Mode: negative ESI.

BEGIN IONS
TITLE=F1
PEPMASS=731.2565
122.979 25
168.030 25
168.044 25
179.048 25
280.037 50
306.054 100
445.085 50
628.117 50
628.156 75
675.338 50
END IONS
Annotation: Not annotated. Observed at 8.3 min.

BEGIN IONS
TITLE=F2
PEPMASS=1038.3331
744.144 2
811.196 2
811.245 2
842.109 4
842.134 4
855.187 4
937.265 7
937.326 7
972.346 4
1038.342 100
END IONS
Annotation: No annotation. Observed at 8.4 min.

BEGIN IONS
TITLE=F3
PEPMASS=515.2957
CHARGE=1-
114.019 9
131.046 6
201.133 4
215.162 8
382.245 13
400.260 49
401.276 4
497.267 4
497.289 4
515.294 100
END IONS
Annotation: Likely formula C21H40N8O7 ([M-H]-, ion C21H39N8O7-). Observed at 8.8 min.
Peaks:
  515.294 C21H39N8O7- (precursor)
  382.245 C18H32N5O4-
  215.162 C8H19N6O-
  131.046 C4H7N2O3-
  114.019 C4H4NO3-

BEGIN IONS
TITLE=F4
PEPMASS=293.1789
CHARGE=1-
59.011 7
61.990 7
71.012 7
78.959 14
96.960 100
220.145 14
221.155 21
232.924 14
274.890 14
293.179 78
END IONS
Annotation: Likely formula C14H30O4S ([M-H]-, ion C14H29O4S-). Likely class: Organic sulfuric acids and derivatives. Observed at 9.7 min.
Peaks:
  293.179 C14H29O4S- (precursor)
  221.155 C14H21O2- loss of H8O2S
  96.960 HO4S-
Candidates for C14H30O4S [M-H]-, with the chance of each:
  sodium-tetradecyl-sulfate, CCCCC(CC)CCC(CC(C)C)OS(=O)(=O)O: 0.36
  Myristyl sulfate, CCCCCCCCCCCCCCOS(=O)(=O)O: 0.06
  not listed: 0.58

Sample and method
Sample origin: Homo sapiens
MS platform: ABI Sciex 6600 TripleTOF
Preparation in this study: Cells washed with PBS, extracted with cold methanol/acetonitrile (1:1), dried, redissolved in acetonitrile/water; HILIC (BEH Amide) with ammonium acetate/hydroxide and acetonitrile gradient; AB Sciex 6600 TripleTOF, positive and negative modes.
Run details: material: Cultured cells; genotype: circLARP2 knockout; strain: PLC/PRF/5 (PLC) hepatocellular carcinoma cell line; chromatography: HILIC; ACQUITY UPLC BEH Amide (100 x 2.1mm,1.7um)
Study: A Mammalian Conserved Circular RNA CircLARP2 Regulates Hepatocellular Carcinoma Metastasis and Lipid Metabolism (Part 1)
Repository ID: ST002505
